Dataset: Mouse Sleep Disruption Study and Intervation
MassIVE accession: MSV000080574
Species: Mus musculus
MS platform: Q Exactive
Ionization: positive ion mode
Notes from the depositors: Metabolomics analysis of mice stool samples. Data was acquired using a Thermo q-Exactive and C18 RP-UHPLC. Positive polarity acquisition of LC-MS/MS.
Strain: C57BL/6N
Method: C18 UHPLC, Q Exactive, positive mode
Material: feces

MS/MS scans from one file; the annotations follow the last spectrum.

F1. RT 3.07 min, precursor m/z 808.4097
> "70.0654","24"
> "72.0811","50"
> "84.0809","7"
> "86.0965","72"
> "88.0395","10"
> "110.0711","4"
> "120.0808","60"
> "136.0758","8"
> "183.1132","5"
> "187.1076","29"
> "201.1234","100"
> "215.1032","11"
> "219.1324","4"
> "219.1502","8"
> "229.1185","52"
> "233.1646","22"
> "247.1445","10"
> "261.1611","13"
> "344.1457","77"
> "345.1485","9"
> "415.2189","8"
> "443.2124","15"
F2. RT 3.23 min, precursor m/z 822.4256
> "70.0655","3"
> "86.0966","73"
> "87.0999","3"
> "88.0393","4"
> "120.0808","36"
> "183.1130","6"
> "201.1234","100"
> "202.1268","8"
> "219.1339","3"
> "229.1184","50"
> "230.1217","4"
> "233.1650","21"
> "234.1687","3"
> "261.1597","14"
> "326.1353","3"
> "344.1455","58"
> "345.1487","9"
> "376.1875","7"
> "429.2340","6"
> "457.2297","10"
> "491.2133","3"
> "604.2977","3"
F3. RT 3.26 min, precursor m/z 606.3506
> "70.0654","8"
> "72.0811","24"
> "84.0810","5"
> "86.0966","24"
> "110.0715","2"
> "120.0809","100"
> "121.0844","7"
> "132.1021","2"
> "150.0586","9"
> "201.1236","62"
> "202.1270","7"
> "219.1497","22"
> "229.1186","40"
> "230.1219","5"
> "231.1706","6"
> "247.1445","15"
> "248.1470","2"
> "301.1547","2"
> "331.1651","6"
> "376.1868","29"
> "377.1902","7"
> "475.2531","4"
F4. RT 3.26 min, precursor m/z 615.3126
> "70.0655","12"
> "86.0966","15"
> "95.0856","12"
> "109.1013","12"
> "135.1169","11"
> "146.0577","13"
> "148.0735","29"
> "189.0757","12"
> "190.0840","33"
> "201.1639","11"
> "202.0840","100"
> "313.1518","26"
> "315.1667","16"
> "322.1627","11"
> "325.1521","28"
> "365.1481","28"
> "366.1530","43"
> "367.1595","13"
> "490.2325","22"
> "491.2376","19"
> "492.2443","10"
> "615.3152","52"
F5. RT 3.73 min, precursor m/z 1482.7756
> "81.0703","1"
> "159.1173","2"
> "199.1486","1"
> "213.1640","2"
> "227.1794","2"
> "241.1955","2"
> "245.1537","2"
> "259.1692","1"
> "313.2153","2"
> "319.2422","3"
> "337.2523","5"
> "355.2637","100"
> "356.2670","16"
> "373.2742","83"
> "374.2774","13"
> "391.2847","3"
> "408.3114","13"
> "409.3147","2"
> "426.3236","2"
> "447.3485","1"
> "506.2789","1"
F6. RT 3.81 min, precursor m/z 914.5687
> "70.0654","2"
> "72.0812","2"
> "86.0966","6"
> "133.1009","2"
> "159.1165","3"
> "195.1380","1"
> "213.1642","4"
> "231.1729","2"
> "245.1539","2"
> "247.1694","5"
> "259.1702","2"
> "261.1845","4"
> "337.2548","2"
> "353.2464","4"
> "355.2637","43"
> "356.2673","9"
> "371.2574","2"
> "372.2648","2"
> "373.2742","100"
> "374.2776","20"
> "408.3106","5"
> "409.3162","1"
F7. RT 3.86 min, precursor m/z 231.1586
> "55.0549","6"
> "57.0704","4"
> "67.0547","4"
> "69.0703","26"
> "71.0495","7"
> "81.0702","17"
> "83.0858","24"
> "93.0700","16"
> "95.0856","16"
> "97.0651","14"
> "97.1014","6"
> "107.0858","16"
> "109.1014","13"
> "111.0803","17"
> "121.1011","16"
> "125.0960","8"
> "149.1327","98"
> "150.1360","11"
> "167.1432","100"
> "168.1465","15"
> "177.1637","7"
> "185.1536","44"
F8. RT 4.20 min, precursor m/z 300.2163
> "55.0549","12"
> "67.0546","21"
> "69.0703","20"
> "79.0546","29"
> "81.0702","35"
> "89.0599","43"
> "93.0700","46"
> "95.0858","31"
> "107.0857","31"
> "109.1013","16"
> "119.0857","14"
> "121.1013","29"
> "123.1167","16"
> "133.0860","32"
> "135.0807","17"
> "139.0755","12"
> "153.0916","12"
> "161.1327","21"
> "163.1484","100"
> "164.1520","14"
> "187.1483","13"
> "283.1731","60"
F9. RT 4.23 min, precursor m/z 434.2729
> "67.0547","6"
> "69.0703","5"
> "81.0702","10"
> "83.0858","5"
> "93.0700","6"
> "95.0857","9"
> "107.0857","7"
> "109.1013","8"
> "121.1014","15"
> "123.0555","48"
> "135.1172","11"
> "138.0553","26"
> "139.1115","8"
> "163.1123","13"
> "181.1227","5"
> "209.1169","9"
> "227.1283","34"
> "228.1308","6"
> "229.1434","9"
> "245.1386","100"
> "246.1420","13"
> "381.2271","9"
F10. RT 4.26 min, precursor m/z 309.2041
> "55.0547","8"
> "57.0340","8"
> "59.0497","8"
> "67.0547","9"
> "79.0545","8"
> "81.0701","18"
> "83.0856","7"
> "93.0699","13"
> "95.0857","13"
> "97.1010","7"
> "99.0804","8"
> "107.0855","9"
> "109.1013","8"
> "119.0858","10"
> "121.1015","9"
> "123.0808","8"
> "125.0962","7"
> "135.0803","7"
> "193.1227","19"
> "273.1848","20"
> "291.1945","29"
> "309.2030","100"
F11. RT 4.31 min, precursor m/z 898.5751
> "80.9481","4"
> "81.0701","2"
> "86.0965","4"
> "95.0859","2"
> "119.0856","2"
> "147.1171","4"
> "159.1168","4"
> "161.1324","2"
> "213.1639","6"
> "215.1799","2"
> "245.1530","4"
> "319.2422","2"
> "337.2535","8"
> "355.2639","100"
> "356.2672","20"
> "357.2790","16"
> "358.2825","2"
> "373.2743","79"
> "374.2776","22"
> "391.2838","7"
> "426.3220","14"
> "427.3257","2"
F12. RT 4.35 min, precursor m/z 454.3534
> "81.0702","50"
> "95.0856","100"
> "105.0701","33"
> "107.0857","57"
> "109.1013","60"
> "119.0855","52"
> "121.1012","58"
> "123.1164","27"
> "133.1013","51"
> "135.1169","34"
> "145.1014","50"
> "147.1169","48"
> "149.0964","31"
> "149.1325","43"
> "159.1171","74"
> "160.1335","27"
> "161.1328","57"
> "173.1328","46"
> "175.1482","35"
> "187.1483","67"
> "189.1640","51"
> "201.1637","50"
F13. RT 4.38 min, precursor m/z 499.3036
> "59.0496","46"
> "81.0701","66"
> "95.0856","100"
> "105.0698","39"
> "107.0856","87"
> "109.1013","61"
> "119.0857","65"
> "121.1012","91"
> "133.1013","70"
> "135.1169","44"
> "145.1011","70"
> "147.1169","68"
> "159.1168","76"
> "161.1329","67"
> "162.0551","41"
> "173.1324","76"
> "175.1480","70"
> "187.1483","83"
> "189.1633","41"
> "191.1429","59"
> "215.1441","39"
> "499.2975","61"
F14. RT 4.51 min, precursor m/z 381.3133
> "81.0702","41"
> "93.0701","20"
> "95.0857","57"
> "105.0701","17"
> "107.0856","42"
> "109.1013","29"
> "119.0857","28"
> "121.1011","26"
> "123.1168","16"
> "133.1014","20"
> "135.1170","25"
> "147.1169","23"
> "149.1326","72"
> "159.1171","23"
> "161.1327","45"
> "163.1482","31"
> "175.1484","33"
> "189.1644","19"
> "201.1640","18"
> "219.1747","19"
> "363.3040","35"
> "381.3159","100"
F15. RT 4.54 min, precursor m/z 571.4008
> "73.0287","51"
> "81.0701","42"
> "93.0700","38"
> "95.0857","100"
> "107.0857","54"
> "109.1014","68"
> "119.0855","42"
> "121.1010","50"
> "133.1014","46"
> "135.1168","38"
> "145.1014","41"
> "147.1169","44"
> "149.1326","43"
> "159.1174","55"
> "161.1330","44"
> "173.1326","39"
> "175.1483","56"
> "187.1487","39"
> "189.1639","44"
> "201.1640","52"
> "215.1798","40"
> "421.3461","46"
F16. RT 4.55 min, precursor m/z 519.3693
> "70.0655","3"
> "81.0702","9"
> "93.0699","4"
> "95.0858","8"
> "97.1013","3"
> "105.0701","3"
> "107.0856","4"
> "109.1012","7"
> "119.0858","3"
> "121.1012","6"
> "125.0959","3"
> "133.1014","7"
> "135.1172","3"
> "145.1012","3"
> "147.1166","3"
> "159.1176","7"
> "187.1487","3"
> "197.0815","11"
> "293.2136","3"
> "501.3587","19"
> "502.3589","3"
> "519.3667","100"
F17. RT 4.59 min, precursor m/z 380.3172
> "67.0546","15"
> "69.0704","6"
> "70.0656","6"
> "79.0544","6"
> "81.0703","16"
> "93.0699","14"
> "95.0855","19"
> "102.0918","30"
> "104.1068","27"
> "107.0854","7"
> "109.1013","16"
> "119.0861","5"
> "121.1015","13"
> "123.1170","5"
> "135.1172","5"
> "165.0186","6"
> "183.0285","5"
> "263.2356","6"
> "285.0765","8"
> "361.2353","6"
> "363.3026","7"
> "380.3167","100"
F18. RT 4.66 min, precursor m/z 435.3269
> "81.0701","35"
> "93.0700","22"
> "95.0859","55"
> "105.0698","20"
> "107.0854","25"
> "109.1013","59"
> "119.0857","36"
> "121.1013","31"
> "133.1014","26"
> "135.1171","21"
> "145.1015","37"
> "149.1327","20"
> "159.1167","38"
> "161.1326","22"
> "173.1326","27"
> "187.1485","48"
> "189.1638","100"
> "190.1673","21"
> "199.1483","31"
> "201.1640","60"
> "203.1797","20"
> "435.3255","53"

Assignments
F1 (808.4097): Likely formula C37H57N7O13 ([M+H]+, ion C37H58N7O13+).
F2 (822.4256): Main product ions: 229.1184 C10H17N2O4+, 201.1234 C9H17N2O3+, 86.0966 C5H12N+. Likely formula C38H59N7O13 ([M+H]+, ion C38H60N7O13+). Likely class: Polypeptides.
F3 (606.3506): Main product ions: 376.1868 C19H26N3O5+, 229.1186 C10H17N2O4+, 201.1236 C9H17N2O3+, 120.0809 C8H10N+, 86.0966 C5H12N+, 72.0811 C4H10N+. Likely formula C30H47N5O8 ([M+H]+, ion C30H48N5O8+).
F4 (615.3126): Likely formula C33H44N4O6 ([M+Na]+, ion C33H44N4NaO6+).
Structure candidates for C33H44N4O6 [M+Na]+, most likely first: Urobilinogen, CCC1=C(C)C(Cc2[nH]c(Cc3[nH]c(CC4NC(=O)C(C)=C4CC)c(C)c3CCC(=O)O)c(CCC(=O)O)c2C)NC1=O (0.43); CCC1=C(C)C(Cc2[nH]c(Cc3[nH]c(CC4NC(=O)C(CC)=C4C)c(C)c3CCC(=O)O)c(CCC(=O)O)c2C)NC1=O (0.06); CCC=C(C)C(Cc1[nH]c(C=C2N=C(CC3NC(=O)C(C)=C3CC)C(C)=C2CCC(=O)O)c(CCC(=O)O)c1C)NC=O (0.04); something else (0.47)
F5 (1482.7756): Unknown.
F6 (914.5687): Unknown.
F7 (231.1586): Likely formula C12H22O4 ([M+H]+, ion C12H23O4+).
Structure candidates for C12H22O4 [M+H]+, most likely first: Dodecanedioic acid, O=C(O)CCCCCCCCCCC(=O)O (0.40); something else (0.60)
F8 (300.2163): Likely formula C16H26O4 ([M+NH4]+, ion C16H30NO4+).
F9 (434.2729): Composition C21H40NO8+; not identified further.
F10 (309.2041): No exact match. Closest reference: FA 18:3;O2 ([M+H-H2O]+ 293.2111), shifted by +15.9949 (+O). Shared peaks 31, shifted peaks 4. Ion formula C18H29O4+. Reads as an extra oxygen (hydroxylated or oxidized form). The scaffold is a hypothesis.
F11 (898.5751): No annotation.
F12 (454.3534): Main product ions: 159.1171 C12H15+, 95.0856 C7H11+. Composition C26H48NO5+; not identified further.
F13 (499.3036): Not annotated.
F14 (381.3133): Fragments: 149.1326 C11H17+, 95.0857 C7H11+. Composition C27H41O+; not identified further.
F15 (571.4008): Composition C35H55O6+; not identified further.
F16 (519.3693): Main product ions: 501.3587 C31H49O5+, 197.0815 C10H13O4+, 81.0702 C6H9+. The ion is best explained as C31H51O6+.
F17 (380.3172): Main product ions: 109.1013 C8H13+, 104.1068 C5H14NO+, 102.0918 C5H12NO+, 95.0855 C7H11+. Composition C23H42NO3+; not identified further.
F18 (435.3269): Peaks explained: 201.1640 C15H21+, 189.1638 C14H21+, 187.1485 C14H19+, 159.1167 C12H15+, 109.1013 C8H13+, 95.0859 C7H11+. Composition C30H43O2+; not identified further.
